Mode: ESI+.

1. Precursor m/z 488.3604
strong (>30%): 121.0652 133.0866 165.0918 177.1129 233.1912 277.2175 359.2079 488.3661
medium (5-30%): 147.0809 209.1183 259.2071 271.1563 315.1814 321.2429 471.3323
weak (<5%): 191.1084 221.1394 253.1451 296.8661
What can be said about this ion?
The ion is C26H50NO7+. Likely class: Benzene and substituted derivatives. Retention time: 372 s.
Peak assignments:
- 488.3661 = C26H50NO7+ precursor
- 359.2079 = C18H31O7+
- 315.1814 = C16H27O6+
- 271.1563 = C14H23O5+
- 259.2071 = C18H27O+
- 253.1451 = C14H21O4+
- 233.1912 = C16H25O+
- 209.1183 = C12H17O3+
- 165.0918 = C10H13O2+
- 147.0809 = C10H11O+
- 121.0652 = C8H9O+

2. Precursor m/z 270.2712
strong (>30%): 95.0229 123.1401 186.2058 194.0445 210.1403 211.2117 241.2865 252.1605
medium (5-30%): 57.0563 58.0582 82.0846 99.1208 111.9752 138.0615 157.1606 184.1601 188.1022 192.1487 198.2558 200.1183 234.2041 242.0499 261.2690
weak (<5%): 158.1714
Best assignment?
Unknown. Retention time: 402 s.

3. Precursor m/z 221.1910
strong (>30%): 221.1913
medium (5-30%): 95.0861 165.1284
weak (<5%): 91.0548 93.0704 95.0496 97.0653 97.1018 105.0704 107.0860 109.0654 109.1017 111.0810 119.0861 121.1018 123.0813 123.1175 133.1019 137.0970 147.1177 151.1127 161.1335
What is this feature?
Ion C15H25O+, likely [M+H]+ of C15H24O; structure open. Retention time: 480 s.
Peak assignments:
- 221.1913 = C15H25O+ precursor
- 165.1284 = C11H17O+
- 161.1335 = C12H17+
- 151.1127 = C10H15O+
- 147.1177 = C11H15+
- 137.0970 = C9H13O+
- 133.1019 = C10H13+
- 123.1175 = C9H15+
- 123.0813 = C8H11O+
- 121.1018 = C9H13+
- 119.0861 = C9H11+
- 111.0810 = C7H11O+
- 109.1017 = C8H13+
- 109.0654 = C7H9O+
- 107.0860 = C8H11+
- 105.0704 = C8H9+
- 97.1018 = C7H13+
- 97.0653 = C6H9O+
- 95.0861 = C7H11+
- 95.0496 = C6H7O+
- 93.0704 = C7H9+
- 91.0548 = C7H7+

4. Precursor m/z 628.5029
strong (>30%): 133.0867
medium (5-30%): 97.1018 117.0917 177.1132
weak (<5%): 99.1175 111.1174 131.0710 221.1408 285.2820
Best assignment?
Ion C32H70NO10+, likely [M+NH4]+ of C32H66O10; structure open. Retention time: 520 s.
Structure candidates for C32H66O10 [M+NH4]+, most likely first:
- CCCCCCCCCCCCCCOCCOCCOCCOCCOCCOCCOCCOCCOCCO (0.51)
- none of these (0.49)
Peak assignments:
- 177.1132 = C8H17O4+
- 133.0867 = C6H13O3+
- 117.0917 = C6H13O2+
- 111.1174 = C8H15+
- 97.1018 = C7H13+

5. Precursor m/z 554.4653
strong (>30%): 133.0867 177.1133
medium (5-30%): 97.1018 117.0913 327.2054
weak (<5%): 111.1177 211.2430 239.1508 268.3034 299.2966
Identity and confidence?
Ion C29H64NO8+, likely [M+NH4]+ of C29H60O8; structure open. Likely class: Organooxygen compounds. Retention time: 590 s.
Structure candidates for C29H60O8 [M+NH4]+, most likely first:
- CCCCCCCCCCCCCCCOCCOCCOCCOCCOCCOCCOCCO (0.53)
- none of these (0.47)
Peak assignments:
- 117.0913 = C6H13O2+
- 97.1018 = C7H13+

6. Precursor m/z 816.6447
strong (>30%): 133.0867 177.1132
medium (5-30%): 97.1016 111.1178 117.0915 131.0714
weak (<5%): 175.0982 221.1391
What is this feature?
Ion C42H90NO13+, likely [M+NH4]+ of C42H86O13; structure open. Retention time: 714 s.
Structure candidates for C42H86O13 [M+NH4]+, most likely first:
- CCCCCCCCCCCCCCCCCCOCCOCCOCCOCCOCCOCCOCCOCCOCCOCCOCCOCCO (0.49)
- none of these (0.51)
Peak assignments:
- 177.1132 = C8H17O4+
- 175.0982 = C8H15O4+
- 133.0867 = C6H13O3+
- 131.0714 = C6H11O3+
- 117.0915 = C6H13O2+
- 111.1178 = C8H15+
- 97.1016 = C7H13+

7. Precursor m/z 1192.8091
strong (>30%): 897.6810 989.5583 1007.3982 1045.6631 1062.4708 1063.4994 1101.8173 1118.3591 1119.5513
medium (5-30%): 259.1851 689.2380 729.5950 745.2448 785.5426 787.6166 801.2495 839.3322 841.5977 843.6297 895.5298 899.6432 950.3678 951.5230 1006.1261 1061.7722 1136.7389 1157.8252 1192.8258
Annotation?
No confident match or formula. Retention time: 1131 s.

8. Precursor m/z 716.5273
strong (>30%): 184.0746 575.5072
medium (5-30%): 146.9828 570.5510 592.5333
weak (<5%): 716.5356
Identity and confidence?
The ion is C39H75NO8P+. Likely class: Glycerophospholipids. Retention time: 1177 s.
Peak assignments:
- 592.5333 = C37H70NO4+
- 575.5072 = C37H67O4+
- 184.0746 = C5H15NO4P+

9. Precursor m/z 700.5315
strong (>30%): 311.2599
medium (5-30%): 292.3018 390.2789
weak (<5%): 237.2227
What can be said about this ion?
The ion is C39H75NO7P+. Retention time: 1220 s.
Peak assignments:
- 390.2789 = C20H41NO4P+
- 311.2599 = C19H35O3+
- 292.3018 = C20H38N+

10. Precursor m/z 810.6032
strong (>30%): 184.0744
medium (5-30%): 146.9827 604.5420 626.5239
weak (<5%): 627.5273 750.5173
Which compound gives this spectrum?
Ion C46H85NO8P+, likely [M+H]+ of C46H84NO8P; structure open. Retention time: 1251 s.
Peak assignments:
- 184.0744 = C5H15NO4P+

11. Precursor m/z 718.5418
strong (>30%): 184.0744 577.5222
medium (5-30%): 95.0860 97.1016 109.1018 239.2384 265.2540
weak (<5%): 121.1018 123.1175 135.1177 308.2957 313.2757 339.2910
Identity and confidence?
The ion is C39H77NO8P+. Retention time: 1258 s.
Peak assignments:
- 577.5222 = C37H69O4+
- 308.2957 = C20H38NO+
- 265.2540 = C18H33O+
- 239.2384 = C16H31O+
- 184.0744 = C5H15NO4P+
- 109.1018 = C8H13+
- 97.1016 = C7H13+
- 95.0860 = C7H11+

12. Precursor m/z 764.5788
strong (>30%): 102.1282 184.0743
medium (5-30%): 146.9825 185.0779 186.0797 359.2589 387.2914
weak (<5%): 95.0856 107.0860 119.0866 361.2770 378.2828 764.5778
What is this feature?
Not annotated. Retention time: 1291 s.

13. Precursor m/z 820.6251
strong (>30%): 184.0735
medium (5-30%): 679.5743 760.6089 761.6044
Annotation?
Level 3: PC O-40:6 | C48H86NO7P | [M+H]+. Retention time: 1294 s.
Peak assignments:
- 184.0735 = C5H15NO4P+

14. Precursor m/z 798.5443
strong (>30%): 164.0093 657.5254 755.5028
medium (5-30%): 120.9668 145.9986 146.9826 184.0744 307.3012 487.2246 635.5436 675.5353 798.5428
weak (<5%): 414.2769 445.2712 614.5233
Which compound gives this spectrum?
The ion is C45H78NNaO7P+. Retention time: 1300 s.
Peak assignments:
- 798.5428 = C45H78NNaO7P+ precursor
- 755.5028 = C43H73NaO7P+
- 657.5254 = C43H70NaO3+
- 635.5436 = C43H71O3+
- 487.2246 = C25H37NaO6P+
- 307.3012 = C21H39O+
- 164.0093 = C2H8NNaO4P+
- 146.9826 = C2H5NaO4P+
- 145.9986 = C2H6NNaO3P+

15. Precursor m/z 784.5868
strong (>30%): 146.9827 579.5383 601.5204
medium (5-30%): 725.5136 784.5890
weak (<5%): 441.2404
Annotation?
Best ion formula, uncertain: C42H84NNaO8P+. Retention time: 1329 s.
Peak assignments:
- 784.5890 = C42H84NNaO8P+ precursor
- 725.5136 = C39H75NaO8P+
- 601.5204 = C37H70NaO4+
- 579.5383 = C37H71O4+
- 441.2404 = C21H39NaO6P+
- 146.9827 = C2H5NaO4P+

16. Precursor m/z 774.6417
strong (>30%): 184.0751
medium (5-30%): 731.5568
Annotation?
[M+H]+ of PC O-36:1, C44H88NO7P (rule-based lipid annotation). Retention time: 1395 s.
Peak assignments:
- 184.0751 = C5H15NO4P+

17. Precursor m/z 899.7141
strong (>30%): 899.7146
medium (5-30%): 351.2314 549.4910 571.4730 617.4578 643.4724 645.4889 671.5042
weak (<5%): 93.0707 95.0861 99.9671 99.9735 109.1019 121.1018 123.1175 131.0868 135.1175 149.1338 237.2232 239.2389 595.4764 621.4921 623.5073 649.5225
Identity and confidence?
Best ion formula, uncertain: C57H96NaO6+. Retention time: 1624 s.
Peak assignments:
- 899.7146 = C57H96NaO6+ precursor
- 671.5042 = C43H68NaO4+
- 649.5225 = C43H69O4+
- 645.4889 = C41H66NaO4+
- 643.4724 = C41H64NaO4+
- 623.5073 = C41H67O4+
- 621.4921 = C41H65O4+
- 617.4578 = C39H62NaO4+
- 595.4764 = C39H63O4+
- 571.4730 = C35H64NaO4+
- 549.4910 = C35H65O4+
- 351.2314 = C22H32NaO2+
- 239.2389 = C16H31O+
- 237.2232 = C16H29O+
- 149.1338 = C11H17+
- 135.1175 = C10H15+
- 131.0868 = C10H11+
- 123.1175 = C9H15+
- 121.1018 = C9H13+
- 109.1019 = C8H13+
- 95.0861 = C7H11+
- 93.0707 = C7H9+

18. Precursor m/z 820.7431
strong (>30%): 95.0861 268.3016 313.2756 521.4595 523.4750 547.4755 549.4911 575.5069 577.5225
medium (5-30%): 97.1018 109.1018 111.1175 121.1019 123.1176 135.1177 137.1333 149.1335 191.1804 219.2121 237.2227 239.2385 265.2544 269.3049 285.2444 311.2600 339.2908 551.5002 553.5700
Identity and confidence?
The ion is C51H98NO6+. Retention time: 1650 s.
Peak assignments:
- 577.5225 = C37H69O4+
- 575.5069 = C37H67O4+
- 549.4911 = C35H65O4+
- 547.4755 = C35H63O4+
- 523.4750 = C33H63O4+
- 521.4595 = C33H61O4+
- 339.2908 = C21H39O3+
- 313.2756 = C19H37O3+
- 311.2600 = C19H35O3+
- 285.2444 = C17H33O3+
- 268.3016 = C18H38N+
- 265.2544 = C18H33O+
- 239.2385 = C16H31O+
- 237.2227 = C16H29O+
- 219.2121 = C16H27+
- 191.1804 = C14H23+
- 149.1335 = C11H17+
- 137.1333 = C10H17+
- 135.1177 = C10H15+
- 123.1176 = C9H15+
- 121.1019 = C9H13+
- 111.1175 = C8H15+
- 109.1018 = C8H13+
- 97.1018 = C7H13+
- 95.0861 = C7H11+

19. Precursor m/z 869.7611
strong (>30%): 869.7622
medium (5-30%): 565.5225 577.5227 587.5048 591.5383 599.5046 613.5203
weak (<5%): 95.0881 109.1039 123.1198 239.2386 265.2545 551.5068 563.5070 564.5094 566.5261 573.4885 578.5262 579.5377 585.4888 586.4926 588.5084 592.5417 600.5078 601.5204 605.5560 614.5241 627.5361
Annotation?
Ion C54H102NaO6+, likely [M+Na]+ of C54H102O6; structure open. Likely class: Glycerolipids. Retention time: 1710 s.
Peak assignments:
- 869.7622 = C54H102NaO6+ precursor
- 627.5361 = C39H72NaO4+
- 613.5203 = C38H70NaO4+
- 601.5204 = C37H70NaO4+
- 599.5046 = C37H68NaO4+
- 591.5383 = C38H71O4+
- 587.5048 = C36H68NaO4+
- 585.4888 = C36H66NaO4+
- 579.5377 = C37H71O4+
- 577.5227 = C37H69O4+
- 573.4885 = C35H66NaO4+
- 565.5225 = C36H69O4+
- 563.5070 = C36H67O4+
- 551.5068 = C35H67O4+
- 265.2545 = C18H33O+
- 239.2386 = C16H31O+

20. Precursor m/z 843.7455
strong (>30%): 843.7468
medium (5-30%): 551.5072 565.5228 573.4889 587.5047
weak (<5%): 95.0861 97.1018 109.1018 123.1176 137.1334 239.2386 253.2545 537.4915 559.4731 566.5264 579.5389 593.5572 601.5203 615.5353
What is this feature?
Ion C52H100NaO6+, likely [M+Na]+ of C52H100O6; structure open. Retention time: 1713 s.
Peak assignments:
- 843.7468 = C52H100NaO6+ precursor
- 601.5203 = C37H70NaO4+
- 587.5047 = C36H68NaO4+
- 579.5389 = C37H71O4+
- 573.4889 = C35H66NaO4+
- 565.5228 = C36H69O4+
- 559.4731 = C34H64NaO4+
- 551.5072 = C35H67O4+
- 537.4915 = C34H65O4+
- 253.2545 = C17H33O+
- 239.2386 = C16H31O+
- 123.1176 = C9H15+
- 109.1018 = C8H13+
- 97.1018 = C7H13+
- 95.0861 = C7H11+

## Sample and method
Sample origin: Homo sapiens
Mass spectrometer: LTQ Orbitrap Velos
Preparation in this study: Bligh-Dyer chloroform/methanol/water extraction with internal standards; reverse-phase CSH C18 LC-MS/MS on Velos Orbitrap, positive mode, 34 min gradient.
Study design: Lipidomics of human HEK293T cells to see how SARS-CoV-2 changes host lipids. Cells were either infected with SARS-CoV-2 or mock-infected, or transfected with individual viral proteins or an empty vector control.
Sample: treatment: viral protein NSP11 plasmid; strain: HEK293T; material: cells; time: 48 h
Project: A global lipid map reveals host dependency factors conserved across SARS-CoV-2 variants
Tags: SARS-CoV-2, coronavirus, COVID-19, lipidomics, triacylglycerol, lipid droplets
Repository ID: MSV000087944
